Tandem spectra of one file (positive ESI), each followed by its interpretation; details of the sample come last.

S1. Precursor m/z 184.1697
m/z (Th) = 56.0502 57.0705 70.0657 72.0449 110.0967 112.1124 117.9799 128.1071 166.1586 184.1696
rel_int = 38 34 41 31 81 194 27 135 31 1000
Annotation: Composition C11H22NO+; not identified further. (p = 1.00). RT = 424 s.
Peak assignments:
- 56.0502 C3H6N+
- 57.0705 C4H9+
- 70.0657 C4H8N+
- 72.0449 C3H6NO+
- 110.0967 C7H12N+ (C4H10O lost)
- 112.1124 C7H14N+ (C4H8O lost)
- 128.1071 C7H14NO+ (C4H8 lost)
- 166.1586 C11H20N+ (H2O lost)
- 184.1696 precursor

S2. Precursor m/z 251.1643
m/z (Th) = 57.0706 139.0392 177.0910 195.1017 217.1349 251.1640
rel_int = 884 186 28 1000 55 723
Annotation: Level 2: 3,5-Di-Tert-Butyl-4-Hydroxybenzoic Acid | C15H22O3 | [M+H]+ | CC(C)(C)c1cc(C(=O)O)cc(C(C)(C)C)c1O. RT = 561 s.
Peak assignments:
- 57.0706 C4H9+
- 139.0392 C7H7O3+
- 177.0910 C11H13O2+ (C4H10O lost)
- 195.1017 C11H15O3+ (C4H8 lost)
- 251.1640 precursor

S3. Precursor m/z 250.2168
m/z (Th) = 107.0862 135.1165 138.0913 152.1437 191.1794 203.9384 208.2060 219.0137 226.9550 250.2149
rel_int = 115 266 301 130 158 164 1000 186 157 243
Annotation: Composition C16H28NO+; not identified further. (p = 0.93). RT = 527 s.
Peak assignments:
- 107.0862 C8H11+
- 135.1165 C10H15+
- 138.0913 C8H12NO+
- 152.1437 C10H18N+ (C6H10O lost)
- 191.1794 C14H23+ (C2H5NO lost)
- 208.2060 C14H26N+ (C2H2O lost)
- 250.2149 precursor

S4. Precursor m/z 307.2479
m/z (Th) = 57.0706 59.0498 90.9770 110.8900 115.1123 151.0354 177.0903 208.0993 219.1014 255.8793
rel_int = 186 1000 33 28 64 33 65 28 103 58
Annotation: Ion C16H35O5+, likely [M+H]+ of C16H34O5; structure open. (p = 0.96). RT = 490 s.
Peak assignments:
- 57.0706 C4H9+
- 59.0498 C3H7O+
- 115.1123 C7H15O+
Ranked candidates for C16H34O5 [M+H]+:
- CCCCOCC(C)OCC(C)OCC(C)OCC(C)O (0.30)
- 3-[3-[3-(3-butoxypropoxy)propoxy]propoxy]propan-1-ol, CCCCOCCCOCCCOCCCOCCCO (0.24)
- 2-[2-[2-(2-butoxypropoxy)propoxy]propoxy]propan-1-ol, CCCCOC(C)COC(C)COC(C)COC(C)CO (0.05)
- not listed (0.41)

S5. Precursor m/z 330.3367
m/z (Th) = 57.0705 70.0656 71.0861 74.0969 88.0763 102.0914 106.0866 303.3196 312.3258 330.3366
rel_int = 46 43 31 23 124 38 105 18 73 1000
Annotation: Composition C20H44NO2+; not identified further. (p = 1.00). RT = 552 s.
Peak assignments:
- 57.0705 C4H9+
- 71.0861 C5H11+
- 330.3366 precursor

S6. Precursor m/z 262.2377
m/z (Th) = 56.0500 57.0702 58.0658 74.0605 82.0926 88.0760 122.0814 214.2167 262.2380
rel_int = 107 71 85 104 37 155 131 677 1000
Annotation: Composition C14H32NO3+; not identified further. (p = 0.98). RT = 353 s.
Peak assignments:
- 56.0500 C3H6N+
- 57.0702 C4H9+
- 58.0658 C3H8N+
- 74.0605 C3H8NO+
- 88.0760 C4H10NO+
- 122.0814 C4H12NO3+
- 214.2167 C13H28NO+ (CH4O2 lost)
- 262.2380 precursor

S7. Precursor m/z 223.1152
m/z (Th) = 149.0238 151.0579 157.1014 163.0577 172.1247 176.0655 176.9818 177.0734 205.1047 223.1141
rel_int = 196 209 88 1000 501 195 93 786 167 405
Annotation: Composition C13H19OS+; not identified further. (p = 1.00). RT = 428 s.
Peak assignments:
- 151.0579 C9H11S+ (C4H8O lost)
- 157.1014 C12H13+ (CH6OS lost)
- 163.0577 C10H11S+ (C3H8O lost)
- 172.1247 C13H16+•
- 176.0655 C11H12S+•
- 177.0734 C11H13S+ (C2H6O lost)
- 205.1047 C13H17S+ (H2O lost)
- 223.1141 precursor

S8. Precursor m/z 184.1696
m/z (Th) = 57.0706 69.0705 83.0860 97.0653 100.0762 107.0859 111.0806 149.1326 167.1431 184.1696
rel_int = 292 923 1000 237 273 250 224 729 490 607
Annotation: Composition C11H22NO+; not identified further. (p = 0.99). RT = 359 s.
Peak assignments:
- 57.0706 C4H9+
- 69.0705 C5H9+
- 83.0860 C6H11+
- 97.0653 C6H9O+ (C5H13N lost)
- 100.0762 C5H10NO+ (C6H12 lost)
- 107.0859 C8H11+ (C3H11NO lost)
- 111.0806 C7H11O+ (C4H11N lost)
- 149.1326 C11H17+ (H2O + NH3 lost)
- 167.1431 C11H19O+ (NH3 lost)
- 184.1696 precursor

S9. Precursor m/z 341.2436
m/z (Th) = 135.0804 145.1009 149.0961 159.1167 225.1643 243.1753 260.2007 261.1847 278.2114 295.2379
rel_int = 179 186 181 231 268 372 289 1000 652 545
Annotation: Composition C18H33N2O4+; not identified further. (p = 0.99). RT = 353 s.
Peak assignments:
- 135.0804 C9H11O+
- 145.1009 C11H13+
- 149.0961 C10H13O+
- 159.1167 C12H15+
- 225.1643 C17H21+
- 243.1753 C17H23O+ (CH10N2O3 lost)
- 260.2007 C17H26NO+ (CH7NO3 lost)
- 261.1847 C17H25O2+ (CH8N2O2 lost)
- 278.2114 C17H28NO2+ (CH5NO2 lost)
- 295.2379 C17H31N2O2+ (CH2O2 lost)

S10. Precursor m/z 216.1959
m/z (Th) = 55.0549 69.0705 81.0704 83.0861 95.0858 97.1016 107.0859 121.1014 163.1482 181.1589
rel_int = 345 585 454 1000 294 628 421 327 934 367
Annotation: Composition C12H26NO2+; not identified further. Class: Fatty Acyls. (p = 1.00). RT = 367 s.
Peak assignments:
- 55.0549 C4H7+
- 69.0705 C5H9+
- 81.0704 C6H9+
- 83.0861 C6H11+
- 95.0858 C7H11+
- 97.1016 C7H13+
- 107.0859 C8H11+
- 121.1014 C9H13+ (C3H13NO2 lost)
- 163.1482 C12H19+ (2 H2O + NH3 lost)
- 181.1589 C12H21O+ (H2O + NH3 lost)

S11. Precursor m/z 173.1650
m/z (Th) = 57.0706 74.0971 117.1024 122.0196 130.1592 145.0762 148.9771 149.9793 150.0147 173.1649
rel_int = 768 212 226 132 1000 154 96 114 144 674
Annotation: Ion C9H21N2O+, likely [M+H]+ of C9H20N2O; structure open. (p = 0.96). RT = 383 s.
Peak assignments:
- 57.0706 C4H9+
- 74.0971 C4H12N+ (C5H9NO lost)
- 117.1024 C5H13N2O+ (C4H8 lost)
- 130.1592 C8H20N+ (HNCO lost)
- 173.1649 precursor
Ranked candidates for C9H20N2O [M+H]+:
- 1,1-dibutylurea, CCCCN(CCCC)C(N)=O (0.26)
- not listed (0.74)

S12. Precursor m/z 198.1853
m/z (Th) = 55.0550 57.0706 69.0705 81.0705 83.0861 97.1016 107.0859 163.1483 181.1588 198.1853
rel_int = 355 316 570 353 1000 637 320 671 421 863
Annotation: Composition C12H24NO+; not identified further. (p = 1.00). RT = 406 s.
Peak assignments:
- 55.0550 C4H7+
- 57.0706 C4H9+
- 69.0705 C5H9+
- 81.0705 C6H9+
- 83.0861 C6H11+
- 97.1016 C7H13+
- 107.0859 C8H11+ (C4H13NO lost)
- 163.1483 C12H19+ (H2O + NH3 lost)
- 181.1588 C12H21O+ (NH3 lost)
- 198.1853 precursor

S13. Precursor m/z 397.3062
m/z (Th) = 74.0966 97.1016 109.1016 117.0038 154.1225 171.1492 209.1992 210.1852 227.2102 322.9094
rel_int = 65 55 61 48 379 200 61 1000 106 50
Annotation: Composition C22H41N2O4+; not identified further. (p = 0.97). RT = 482 s.
Peak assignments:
- 74.0966 C4H12N+
- 97.1016 C7H13+
- 109.1016 C8H13+
- 154.1225 C9H16NO+
- 171.1492 C9H19N2O+
- 210.1852 C13H24NO+

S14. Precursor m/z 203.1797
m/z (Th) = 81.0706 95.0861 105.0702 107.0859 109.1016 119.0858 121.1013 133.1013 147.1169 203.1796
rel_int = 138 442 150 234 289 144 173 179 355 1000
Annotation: Composition C15H23+; not identified further. (p = 1.00). RT = 459 s.
Peak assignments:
- 81.0706 C6H9+
- 95.0861 C7H11+
- 105.0702 C8H9+ (C7H14 lost)
- 107.0859 C8H11+ (C7H12 lost)
- 109.1016 C8H13+ (C7H10 lost)
- 119.0858 C9H11+ (C6H12 lost)
- 121.1013 C9H13+ (C6H10 lost)
- 133.1013 C10H13+ (C5H10 lost)
- 147.1169 C11H15+ (C4H8 lost)
- 203.1796 precursor

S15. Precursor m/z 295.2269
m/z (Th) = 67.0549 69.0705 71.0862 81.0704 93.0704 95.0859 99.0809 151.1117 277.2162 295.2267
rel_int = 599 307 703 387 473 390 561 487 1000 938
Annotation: Composition C18H31O3+; not identified further. (p = 1.00). RT = 449 s.
Peak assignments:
- 67.0549 C5H7+
- 69.0705 C5H9+
- 71.0862 C5H11+
- 81.0704 C6H9+
- 93.0704 C7H9+
- 95.0859 C7H11+
- 99.0809 C6H11O+
- 151.1117 C10H15O+
- 277.2162 C18H29O2+ (H2O lost)
- 295.2267 precursor

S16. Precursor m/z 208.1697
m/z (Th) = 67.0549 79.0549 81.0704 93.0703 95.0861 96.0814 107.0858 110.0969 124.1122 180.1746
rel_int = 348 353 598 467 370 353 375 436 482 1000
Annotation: Composition C13H22NO+; not identified further. (p = 0.97). RT = 407 s.
Peak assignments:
- 67.0549 C5H7+
- 79.0549 C6H7+
- 81.0704 C6H9+
- 93.0703 C7H9+
- 95.0861 C7H11+
- 96.0814 C6H10N+
- 107.0858 C8H11+
- 110.0969 C7H12N+ (C6H10O lost)
- 124.1122 C8H14N+ (C5H8O lost)
- 180.1746 C12H22N+ (CO lost)

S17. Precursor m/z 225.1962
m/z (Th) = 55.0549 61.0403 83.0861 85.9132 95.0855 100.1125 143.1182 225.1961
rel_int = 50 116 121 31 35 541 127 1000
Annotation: Best structure, with high confidence: Dicyclohexylurea, O=C(NC1CCCCC1)NC1CCCCC1 (C13H24N2O, [M+H]+). (p = 0.99). RT = 474 s.
Peak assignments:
- 55.0549 C4H7+
- 83.0861 C6H11+
- 95.0855 C7H11+
- 100.1125 C6H14N+
- 143.1182 C7H15N2O+ (C6H10 lost)
- 225.1961 precursor
Ranked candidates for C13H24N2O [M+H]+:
- Dicyclohexylurea, O=C(NC1CCCCC1)NC1CCCCC1 (0.99)
- not listed (0.01)

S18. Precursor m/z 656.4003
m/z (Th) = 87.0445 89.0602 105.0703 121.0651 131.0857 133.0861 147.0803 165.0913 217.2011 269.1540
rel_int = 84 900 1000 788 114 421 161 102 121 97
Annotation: Ion C34H58NO11+, likely [M+NH4]+ of C34H54O11; structure open. (p = 0.96). RT = 556 s.
Peak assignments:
- 87.0445 C4H7O2+
- 89.0602 C4H9O2+
- 105.0703 C8H9+
- 121.0651 C8H9O+
- 131.0857 C10H11+
- 133.0861 C6H13O3+
- 147.0803 C10H11O+
- 165.0913 C10H13O2+
- 269.1540 C18H21O2+
Ranked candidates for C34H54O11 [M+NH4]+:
- CC(c1ccccc1)c1ccc(OCCOCCOCCOCCOCCOCCOCCOCCOCCOCCO)cc1 (in silico) (0.08)
- CC(c1ccccc1)c1ccccc1OCCOCCOCCOCCOCCOCCOCCOCCOCCOCCO (in silico) (0.03)
- not listed (0.89)

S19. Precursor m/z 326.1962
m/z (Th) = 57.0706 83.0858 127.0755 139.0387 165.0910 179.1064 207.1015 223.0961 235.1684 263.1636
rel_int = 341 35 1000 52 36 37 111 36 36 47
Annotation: Ion C17H28NO5+, likely [M+NH4]+ of C17H24O5; structure open. (p = 0.90). RT = 517 s.
Peak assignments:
- 57.0706 C4H9+
- 127.0755 C7H11O2+
- 139.0387 C7H7O3+
- 207.1015 C12H15O3+

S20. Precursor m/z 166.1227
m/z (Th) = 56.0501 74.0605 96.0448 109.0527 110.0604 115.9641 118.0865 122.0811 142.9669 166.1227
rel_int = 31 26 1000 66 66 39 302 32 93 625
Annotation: Composition C10H16NO+; not identified further. (p = 1.00). RT = 433 s.
Peak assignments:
- 96.0448 C5H6NO+ (C5H10 lost)
- 110.0604 C6H8NO+ (C4H8 lost)
- 166.1227 precursor

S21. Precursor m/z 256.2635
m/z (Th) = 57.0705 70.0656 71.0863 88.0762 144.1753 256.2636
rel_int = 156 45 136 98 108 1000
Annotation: Ion C16H34NO+, likely [M+H]+ of C16H33NO; structure open. (p = 0.91). RT = 452 s.
Peak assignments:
- 57.0705 C4H9+
- 70.0656 C4H8N+
- 71.0863 C5H11+
- 88.0762 C4H10NO+
- 144.1753 C9H22N+
- 256.2636 precursor
Ranked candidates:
- 4-Dodecylmorpholine, CCCCCCCCCCCCN1CCOCC1 as [M+H]+ (0.30)
- Lauryldiethanolamine, CCCCCCCCCCCCN(CCO)CCO as [M+H-H2O]+ (0.10)
- not listed (0.60)

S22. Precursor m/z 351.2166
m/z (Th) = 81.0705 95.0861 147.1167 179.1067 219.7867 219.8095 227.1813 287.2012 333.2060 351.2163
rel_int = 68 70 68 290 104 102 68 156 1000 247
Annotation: Ion C20H31O5+, likely [M+H]+ of C20H30O5; structure open. (p = 0.94). RT = 401 s.
Peak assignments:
- 81.0705 C6H9+
- 95.0861 C7H11+
- 147.1167 C11H15+
- 179.1067 C11H15O2+
- 287.2012 C19H27O2+ (CH2O2 + H2O lost)
- 333.2060 C20H29O4+ (H2O lost)
- 351.2163 precursor

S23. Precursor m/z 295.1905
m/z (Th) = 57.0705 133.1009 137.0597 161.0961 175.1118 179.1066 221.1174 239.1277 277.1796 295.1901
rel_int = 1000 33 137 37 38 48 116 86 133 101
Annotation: Composition C17H27O4+; not identified further. (p = 1.00). RT = 511 s.
Peak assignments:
- 57.0705 C4H9+
- 137.0597 C8H9O2+
- 179.1066 C11H15O2+
- 221.1174 C13H17O3+ (C4H10O lost)
- 239.1277 C13H19O4+ (C4H8 lost)
- 295.1901 precursor

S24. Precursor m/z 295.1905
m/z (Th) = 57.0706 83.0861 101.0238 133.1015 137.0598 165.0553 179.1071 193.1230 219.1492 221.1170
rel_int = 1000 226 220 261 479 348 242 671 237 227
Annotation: Composition C17H27O4+; not identified further. (p = 0.99). RT = 490 s.
Peak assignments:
- 57.0706 C4H9+
- 83.0861 C6H11+
- 101.0238 C4H5O3+
- 133.1015 C10H13+
- 137.0598 C8H9O2+
- 165.0553 C9H9O3+
- 179.1071 C11H15O2+
- 193.1230 C12H17O2+
- 221.1170 C13H17O3+ (C4H10O lost)
Ranked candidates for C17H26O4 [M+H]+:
- CC(C)(C)C1=CC(O)(CCC(=O)O)C=C(C(C)(C)C)C1=O (0.14)
- not listed (0.86)

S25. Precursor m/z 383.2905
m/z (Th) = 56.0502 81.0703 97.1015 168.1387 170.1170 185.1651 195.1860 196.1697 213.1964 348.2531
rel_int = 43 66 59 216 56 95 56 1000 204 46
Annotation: Ion C21H39N2O4+, likely [M+H]+ of C21H38N2O4; structure open. (p = 0.77). RT = 395 s.
Peak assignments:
- 56.0502 C3H6N+
- 81.0703 C6H9+
- 97.1015 C7H13+
- 168.1387 C10H18NO+
- 185.1651 C10H21N2O+
- 195.1860 C12H23N2+
- 196.1697 C12H22NO+
- 213.1964 C12H25N2O+

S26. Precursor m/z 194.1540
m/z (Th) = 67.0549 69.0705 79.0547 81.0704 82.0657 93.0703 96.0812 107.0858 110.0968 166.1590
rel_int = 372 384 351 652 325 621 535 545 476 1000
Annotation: Composition C12H20NO+; not identified further. (p = 1.00). RT = 358 s.
Peak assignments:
- 67.0549 C5H7+
- 69.0705 C5H9+
- 79.0547 C6H7+
- 81.0704 C6H9+
- 82.0657 C5H8N+
- 93.0703 C7H9+
- 96.0812 C6H10N+ (C6H10O lost)
- 107.0858 C8H11+ (C4H9NO lost)
- 110.0968 C7H12N+ (C5H8O lost)
- 166.1590 C11H20N+ (CO lost)

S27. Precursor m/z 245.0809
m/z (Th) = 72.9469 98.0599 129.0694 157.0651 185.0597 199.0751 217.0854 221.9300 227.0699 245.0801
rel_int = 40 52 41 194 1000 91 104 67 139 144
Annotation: Ion C14H13O4+, likely [M+H]+ of C14H12O4; structure open. (p = 0.96). RT = 376 s.
Peak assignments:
- 129.0694 C10H9+
- 157.0651 C11H9O+ (C3H4O3 lost)
- 185.0597 C12H9O2+ (C2H4O2 lost)
- 199.0751 C13H11O2+ (CH2O2 lost)
- 245.0801 precursor
Ranked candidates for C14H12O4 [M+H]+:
- COc1cc(-c2ccc(O)c(C=O)c2)ccc1O (in silico) (0.05)
- 2-hydroxy-5-(4-hydroxyphenyl)-3-methoxybenzaldehyde, COc1cc(-c2ccc(O)cc2)cc(C=O)c1O (0.05)
- not listed (0.90)

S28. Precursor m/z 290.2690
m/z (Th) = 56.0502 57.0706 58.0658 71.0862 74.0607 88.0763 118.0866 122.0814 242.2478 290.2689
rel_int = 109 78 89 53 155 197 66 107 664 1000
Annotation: Composition C16H36NO3+; not identified further. Class: Organonitrogen compounds. (p = 0.99). RT = 429 s.
Peak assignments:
- 56.0502 C3H6N+
- 57.0706 C4H9+
- 58.0658 C3H8N+
- 71.0862 C5H11+
- 74.0607 C3H8NO+
- 88.0763 C4H10NO+
- 118.0866 C5H12NO2+
- 122.0814 C4H12NO3+
- 242.2478 C15H32NO+ (CH4O2 lost)
- 290.2689 precursor

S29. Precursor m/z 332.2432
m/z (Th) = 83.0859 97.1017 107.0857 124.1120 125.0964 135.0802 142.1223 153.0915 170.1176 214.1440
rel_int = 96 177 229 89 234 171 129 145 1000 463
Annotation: Ion C17H34NO5+, likely [M+H]+ of C17H33NO5; structure open. Class: Fatty Acyls. (p = 0.95). RT = 454 s.
Peak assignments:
- 83.0859 C6H11+
- 97.1017 C7H13+
- 107.0857 C8H11+
- 124.1120 C8H14N+
- 125.0964 C8H13O+
- 135.0802 C9H11O+
- 142.1223 C8H16NO+
- 153.0915 C9H13O2+
- 170.1176 C9H16NO2+
- 214.1440 C11H20NO3+
Ranked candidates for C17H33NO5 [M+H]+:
- CCCCOCCOCCOC(=O)CCCCCCCC(N)=O (in silico) (0.21)
- not listed (0.79)

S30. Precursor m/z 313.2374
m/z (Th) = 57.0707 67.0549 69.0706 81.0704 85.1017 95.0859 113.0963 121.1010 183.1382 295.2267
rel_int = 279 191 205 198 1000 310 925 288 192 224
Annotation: Composition C18H33O4+; not identified further. (p = 0.99). RT = 455 s.
Peak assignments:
- 57.0707 C4H9+
- 67.0549 C5H7+
- 69.0706 C5H9+
- 81.0704 C6H9+
- 85.1017 C6H13+
- 95.0859 C7H11+
- 113.0963 C7H13O+
- 121.1010 C9H13+
- 183.1382 C11H19O2+
- 295.2267 C18H31O3+ (H2O lost)
Ranked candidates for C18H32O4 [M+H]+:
- 10,12-dioxooctadecanoic acid, CCCCCCC(=O)CC(=O)CCCCCCCCC(=O)O (0.13)
- not listed (0.87)

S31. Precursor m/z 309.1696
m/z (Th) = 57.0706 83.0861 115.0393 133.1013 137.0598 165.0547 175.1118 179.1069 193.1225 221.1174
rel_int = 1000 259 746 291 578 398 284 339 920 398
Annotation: Composition C17H25O5+; not identified further. (p = 0.98). RT = 569 s.
Peak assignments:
- 57.0706 C4H9+
- 83.0861 C6H11+
- 115.0393 C5H7O3+
- 133.1013 C10H13+
- 137.0598 C8H9O2+
- 165.0547 C9H9O3+
- 175.1118 C12H15O+
- 179.1069 C11H15O2+
- 193.1225 C12H17O2+
- 221.1174 C13H17O3+ (C4H8O2 lost)

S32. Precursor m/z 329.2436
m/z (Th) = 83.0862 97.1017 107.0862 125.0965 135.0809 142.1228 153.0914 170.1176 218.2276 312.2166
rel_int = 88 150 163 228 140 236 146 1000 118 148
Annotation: Composition C17H33N2O4+; not identified further. (p = 0.94). RT = 370 s.
Peak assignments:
- 83.0862 C6H11+
- 97.1017 C7H13+
- 107.0862 C8H11+
- 125.0965 C8H13O+
- 135.0809 C9H11O+
- 142.1228 C8H16NO+
- 153.0914 C9H13O2+
- 170.1176 C9H16NO2+

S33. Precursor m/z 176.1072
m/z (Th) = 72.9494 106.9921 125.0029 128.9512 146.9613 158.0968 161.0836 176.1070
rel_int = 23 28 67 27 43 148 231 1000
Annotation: Ion C11H14NO+, likely [M+H]+ of C11H13NO; structure open. (p = 0.97). RT = 395 s.
Peak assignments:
- 158.0968 C11H12N+ (H2O lost)
- 161.0836 C10H11NO+•
- 176.1070 precursor

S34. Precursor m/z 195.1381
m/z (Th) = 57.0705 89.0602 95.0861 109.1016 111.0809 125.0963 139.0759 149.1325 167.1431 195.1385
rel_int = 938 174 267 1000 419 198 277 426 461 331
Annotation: Composition C12H19O2+; not identified further. (p = 1.00). RT = 464 s.
Peak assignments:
- 57.0705 C4H9+
- 95.0861 C7H11+
- 109.1016 C8H13+ (C4H6O2 lost)
- 111.0809 C7H11O+ (C5H8O lost)
- 125.0963 C8H13O+ (C4H6O lost)
- 139.0759 C8H11O2+ (C4H8 lost)
- 149.1325 C11H17+ (CH2O2 lost)
- 167.1431 C11H19O+ (CO lost)
- 195.1385 precursor

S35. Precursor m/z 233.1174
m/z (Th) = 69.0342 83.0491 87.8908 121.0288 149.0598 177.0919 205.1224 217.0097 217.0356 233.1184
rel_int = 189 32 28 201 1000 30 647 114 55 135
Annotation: Composition C14H17O3+; not identified further. (p = 1.00). RT = 440 s.
Peak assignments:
- 69.0342 C4H5O+
- 121.0288 C7H5O2+
- 149.0598 C9H9O2+ (C5H8O lost)
- 205.1224 C13H17O2+ (CO lost)
- 233.1184 precursor

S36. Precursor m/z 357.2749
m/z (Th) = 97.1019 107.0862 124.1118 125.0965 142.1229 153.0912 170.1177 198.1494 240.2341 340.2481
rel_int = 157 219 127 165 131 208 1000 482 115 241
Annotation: Composition C19H37N2O4+; not identified further. (p = 0.94). RT = 444 s.
Peak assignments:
- 97.1019 C7H13+
- 107.0862 C8H11+
- 124.1118 C8H14N+
- 125.0965 C8H13O+
- 142.1229 C8H16NO+
- 153.0912 C9H13O2+
- 170.1177 C9H16NO2+
- 198.1494 C11H20NO2+
- 340.2481 C19H34NO4+ (NH3 lost)

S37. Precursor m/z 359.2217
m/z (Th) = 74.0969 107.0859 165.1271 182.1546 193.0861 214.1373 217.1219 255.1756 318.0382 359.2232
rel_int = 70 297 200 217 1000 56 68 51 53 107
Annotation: Composition C22H31O4+; not identified further. (p = 1.00). RT = 476 s.
Peak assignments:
- 107.0859 C8H11+
- 165.1271 C11H17O+
- 193.0861 C11H13O3+
- 255.1756 C18H23O+
- 359.2232 precursor

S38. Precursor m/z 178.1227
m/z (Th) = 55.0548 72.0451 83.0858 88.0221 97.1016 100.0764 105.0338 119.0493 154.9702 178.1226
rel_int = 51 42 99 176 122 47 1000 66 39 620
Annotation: Composition C11H16NO+; not identified further. (p = 1.00). RT = 353 s.
Peak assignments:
- 55.0548 C4H7+
- 72.0451 C3H6NO+
- 83.0858 C6H11+ (C5H5NO lost)
- 97.1016 C7H13+ (C4H3NO lost)
- 100.0764 C5H10NO+ (C6H6 lost)
- 105.0338 C7H5O+ (C4H11N lost)
- 119.0493 C8H7O+ (C3H9N lost)
- 178.1226 precursor

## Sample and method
Acquired on: Q Exactive HF
Run details: run type: blank
Dataset: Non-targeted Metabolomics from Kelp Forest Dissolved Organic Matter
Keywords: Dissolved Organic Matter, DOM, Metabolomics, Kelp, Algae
